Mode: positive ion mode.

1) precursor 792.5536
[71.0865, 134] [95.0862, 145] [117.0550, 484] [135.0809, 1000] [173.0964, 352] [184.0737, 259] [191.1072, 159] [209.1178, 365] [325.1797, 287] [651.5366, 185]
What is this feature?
The ion is C45H79NO8P+. Class: Glycerophospholipids. Estimated probability 0.93. Eluted at 788 s.
Peak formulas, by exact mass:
- m/z 71.0865 C5H11+
- m/z 95.0862 C7H11+
- m/z 117.0550 C5H9O3+
- m/z 135.0809 C9H11O+
- m/z 173.0964 C12H13O+
- m/z 184.0737 C5H15NO4P+
- m/z 191.1072 C12H15O2+
- m/z 209.1178 C12H17O3+
- m/z 651.5366 C43H71O4+ (loss of C2H8NO4P)

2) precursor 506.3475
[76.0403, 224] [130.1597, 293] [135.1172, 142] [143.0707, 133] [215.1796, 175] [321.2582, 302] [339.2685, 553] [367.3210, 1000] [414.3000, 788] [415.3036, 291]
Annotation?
C29H48NO6+; most likely C29H47NO6 as [M+H]+. No structure assigned. Class: Steroids and steroid derivatives. Estimated probability 0.95. Eluted at 793 s.
Chance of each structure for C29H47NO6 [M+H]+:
- CCC(=O)OC1CC2C(CCC3CC(O)CCC32C)C2CCC(C(C)CCC(=O)NCC(=O)O)C12C 8%
- CCC(=O)OC1CCC2(C)C(CCC3C2CC(O)C2(C)C(C(C)CCC(=O)NCC(=O)O)CCC32)C1 (in silico) 8%
- other 84%
Peak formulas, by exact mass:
- m/z 76.0403 C2H6NO2+
- m/z 130.1597 C8H20N+
- m/z 135.1172 C10H15+
- m/z 215.1796 C16H23+
- m/z 339.2685 C24H35O+ (loss of C5H13NO5)
- m/z 367.3210 C23H43O3+ (loss of C6H5NO3)
- m/z 414.3000 C26H40NO3+ (loss of C3H8O3)

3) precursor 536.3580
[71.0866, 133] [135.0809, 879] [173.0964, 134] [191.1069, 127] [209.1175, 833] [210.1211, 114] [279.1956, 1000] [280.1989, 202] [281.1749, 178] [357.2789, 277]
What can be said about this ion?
C30H50NO7+; most likely C30H46O7 as [M+NH4]+. No structure assigned. Class: Benzene and substituted derivatives. Estimated probability 0.98. Eluted at 795 s.
Peak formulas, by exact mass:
- m/z 71.0866 C5H11+
- m/z 135.0809 C9H11O+
- m/z 173.0964 C12H13O+
- m/z 191.1069 C12H15O2+
- m/z 209.1175 C12H17O3+
- m/z 279.1956 C17H27O3+
- m/z 281.1749 C16H25O4+
- m/z 357.2789 C24H37O2+ (loss of C6H13NO5)

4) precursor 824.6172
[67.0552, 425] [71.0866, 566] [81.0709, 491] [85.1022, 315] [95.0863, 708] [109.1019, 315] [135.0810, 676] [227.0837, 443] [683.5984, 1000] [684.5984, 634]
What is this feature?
The ion is C47H87NO8P+. Class: Glycerophospholipids. Estimated probability 0.99. Eluted at 797 s.
Peak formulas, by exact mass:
- m/z 67.0552 C5H7+
- m/z 71.0866 C5H11+
- m/z 81.0709 C6H9+
- m/z 85.1022 C6H13+
- m/z 95.0863 C7H11+
- m/z 109.1019 C8H13+
- m/z 135.0810 C9H11O+
- m/z 227.0837 C11H16O3P+
- m/z 683.5984 C45H79O4+ (loss of C2H8NO4P)

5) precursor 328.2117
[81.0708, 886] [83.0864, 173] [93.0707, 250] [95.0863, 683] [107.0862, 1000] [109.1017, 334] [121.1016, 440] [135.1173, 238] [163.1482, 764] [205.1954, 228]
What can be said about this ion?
The ion is C17H30NO5+. Estimated probability 0.99. Eluted at 797 s.
Peak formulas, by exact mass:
- m/z 81.0708 C6H9+
- m/z 83.0864 C6H11+
- m/z 93.0707 C7H9+
- m/z 95.0863 C7H11+
- m/z 107.0862 C8H11+
- m/z 109.1017 C8H13+
- m/z 121.1016 C9H13+
- m/z 135.1173 C10H15+ (loss of C7H15NO5)
- m/z 163.1482 C12H19+ (loss of C5H11NO5)
- m/z 205.1954 C15H25+ (loss of C2H5NO5)

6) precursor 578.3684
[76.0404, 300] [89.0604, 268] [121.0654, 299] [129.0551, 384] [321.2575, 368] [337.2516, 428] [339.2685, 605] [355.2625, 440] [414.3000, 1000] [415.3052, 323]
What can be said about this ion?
C32H52NO8+; most likely C32H51NO8 as [M+H]+. No structure assigned. Class: Steroids and steroid derivatives. Estimated probability 0.94. Eluted at 799 s.
Peak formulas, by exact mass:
- m/z 76.0404 C2H6NO2+
- m/z 121.0654 C8H9O+
- m/z 129.0551 C6H9O3+
- m/z 321.2575 C24H33+
- m/z 339.2685 C24H35O+
- m/z 414.3000 C26H40NO3+ (loss of C6H12O5)

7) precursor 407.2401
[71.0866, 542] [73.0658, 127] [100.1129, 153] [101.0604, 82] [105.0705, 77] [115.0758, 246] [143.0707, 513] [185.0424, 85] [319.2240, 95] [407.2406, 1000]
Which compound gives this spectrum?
C21H36NaO6+; most likely C21H36O6 as [M+Na]+. No structure assigned. Estimated probability 0.95. Eluted at 800 s.
Peak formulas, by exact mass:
- m/z 71.0866 C5H11+
- m/z 73.0658 C4H9O+
- m/z 101.0604 C5H9O2+
- m/z 105.0705 C8H9+
- m/z 115.0758 C6H11O2+
- m/z 185.0424 C6H10NaO5+
- m/z 407.2406 precursor

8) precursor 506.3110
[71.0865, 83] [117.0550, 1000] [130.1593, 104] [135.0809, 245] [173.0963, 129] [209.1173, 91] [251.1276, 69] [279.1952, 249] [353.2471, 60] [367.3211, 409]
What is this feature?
C28H44NO7+; most likely C28H40O7 as [M+NH4]+. No structure assigned. Estimated probability 0.96. Eluted at 802 s.
Peak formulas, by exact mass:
- m/z 71.0865 C5H11+
- m/z 117.0550 C5H9O3+
- m/z 135.0809 C9H11O+
- m/z 173.0963 C12H13O+
- m/z 209.1173 C12H17O3+
- m/z 251.1276 C14H19O4+
- m/z 279.1952 C17H27O3+
- m/z 353.2471 C24H33O2+ (loss of C4H11NO5)

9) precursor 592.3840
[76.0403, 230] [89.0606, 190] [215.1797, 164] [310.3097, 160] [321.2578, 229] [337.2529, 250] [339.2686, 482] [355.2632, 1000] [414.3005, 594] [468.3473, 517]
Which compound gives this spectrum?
C33H54NO8+; most likely C33H53NO8 as [M+H]+. No structure assigned. Class: Steroids and steroid derivatives. Estimated probability 0.90. Eluted at 803 s.
Chance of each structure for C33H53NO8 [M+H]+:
- CC(CCC(=O)NCC(=O)O)C1CCC2C3C(O)CC4CC(OC(=O)CCCCCC(=O)O)CCC4(C)C3CCC12C (in silico) 7%
- CC(CCC(=O)NCC(=O)O)C1CCC2C3CCC4CC(OC(=O)CCCCCC(=O)O)CCC4(C)C3CC(O)C12C (in silico) 5%
- other 88%
Peak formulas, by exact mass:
- m/z 76.0403 C2H6NO2+
- m/z 215.1797 C16H23+
- m/z 321.2578 C24H33+
- m/z 337.2529 C24H33O+
- m/z 339.2686 C24H35O+
- m/z 355.2632 C24H35O2+
- m/z 414.3005 C26H40NO3+ (loss of C7H14O5)
- m/z 468.3473 C30H46NO3+ (loss of C3H8O5)

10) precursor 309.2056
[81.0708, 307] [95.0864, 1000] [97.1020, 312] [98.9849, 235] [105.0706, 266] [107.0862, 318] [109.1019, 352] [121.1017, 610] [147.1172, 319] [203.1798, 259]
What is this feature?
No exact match. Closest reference: FA 18:3;O ([M+H-H2O]+ 277.2162), shifted by +31.9898 (+O2). 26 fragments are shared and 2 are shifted. That gives C18H29O4+. The scaffold is a hypothesis. Eluted at 805 s.
Peak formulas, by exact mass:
- m/z 81.0708 C6H9+
- m/z 95.0864 C7H11+
- m/z 97.1020 C7H13+
- m/z 105.0706 C8H9+
- m/z 107.0862 C8H11+
- m/z 109.1019 C8H13+
- m/z 121.1017 C9H13+ (loss of C9H16O4)
- m/z 147.1172 C11H15+ (loss of C7H14O4)

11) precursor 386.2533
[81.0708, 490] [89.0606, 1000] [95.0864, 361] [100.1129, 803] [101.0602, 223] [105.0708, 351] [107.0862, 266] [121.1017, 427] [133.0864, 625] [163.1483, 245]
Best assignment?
The ion is C20H36NO6+. Estimated probability 0.97. Eluted at 805 s.
Peak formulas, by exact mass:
- m/z 81.0708 C6H9+
- m/z 89.0606 C4H9O2+
- m/z 95.0864 C7H11+
- m/z 101.0602 C5H9O2+
- m/z 105.0708 C8H9+
- m/z 107.0862 C8H11+
- m/z 121.1017 C9H13+
- m/z 133.0864 C6H13O3+
- m/z 163.1483 C12H19+

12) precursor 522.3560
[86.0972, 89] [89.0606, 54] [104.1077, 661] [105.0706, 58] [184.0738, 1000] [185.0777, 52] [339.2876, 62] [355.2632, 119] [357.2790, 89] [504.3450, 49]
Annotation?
lysophosphatidylcholine; LPC 18:1; C26H52NO7P; [M+H]+. Eluted at 805 s.
Peak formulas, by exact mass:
- m/z 86.0972 C5H12N+
- m/z 104.1077 C5H14NO+
- m/z 105.0706 C8H9+
- m/z 184.0738 C5H15NO4P+
- m/z 357.2790 C24H37O2+ (loss of C2H16NO5P)
- m/z 504.3450 C26H51NO6P+ (loss of H2O)

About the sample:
Organism: Fusarium fujikuroi
Acquired on: Q Exactive
Study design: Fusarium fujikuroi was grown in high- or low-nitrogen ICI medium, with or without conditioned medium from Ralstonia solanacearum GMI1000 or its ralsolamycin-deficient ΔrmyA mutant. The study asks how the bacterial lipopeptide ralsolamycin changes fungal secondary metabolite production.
Medium: high-nitrogen ICI medium (60 mM NH4NO3)
Material: culture extract
Treatment: conditioned medium of R. solanacearum GMI1000 (ralsolamycin producer)
Project: Fusarium
MassIVE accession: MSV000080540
